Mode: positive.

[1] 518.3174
up to 10%: 105.1082, 124.9989, 162.9430, 163.0142, 180.9563, 198.9684, 314.2662, 415.2217 [C19H37NaO6P+], 419.1777, 449.1989, 461.2415, 475.1995, 478.3268, 518.3181 [precursor]
10 to 40%: 86.0951 [C5H12N+], 184.0728, 216.9759, 460.2468
over 40%: 104.1062 [C5H14NO+], 146.9813 [C2H5NaO4P+], 313.2694 [C19H37O3+], 459.2448 [C21H41NaO7P+]
-> [M+Na]+ of C24H50NO7P. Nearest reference: LPC 16:0; the fit is partial. (lysophosphatidylcholine). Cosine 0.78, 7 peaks. Retention 6.7 min.

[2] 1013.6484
up to 10%: 459.2498, 478.3286, 519.3162, 520.3358, 625.4506, 1013.6473 [precursor]
10 to 40%: 104.1057 [C5H14NO+], 497.3392, 518.3185, 523.3567
over 40%: 184.0721, 496.3366, 522.3525
-> Composition C48H100N2NaO14P2+; not identified further. Another ion of the same compound would help confirm this. Retention 6.7 min.

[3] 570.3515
up to 10%: 86.0969, 122.0593, 125.0001, 140.0712, 155.0114, 158.0793 [C7H12NO3+], 176.0894, 185.0737, 220.0368
10 to 40%: 104.1066 [C5H14NO+], 313.2712 [C19H37O3+]
over 40%: 184.0719 [C5H15NO4P+]
-> lysophosphatidylcholine; LPC 22:5; C30H52NO7P; [M+H]+. The chain is known only by its carbons and double bonds. Retention 6.6 min.

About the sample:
Source: Mus musculus
Mass spectrometer: maXis
Extract: methanol-water (7:3)
Method: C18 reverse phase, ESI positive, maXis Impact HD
Health: healthy
Material: stomach
Background: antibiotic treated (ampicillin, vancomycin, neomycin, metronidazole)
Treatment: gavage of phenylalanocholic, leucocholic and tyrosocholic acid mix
Data set: Antibiotic Mice All Tissue
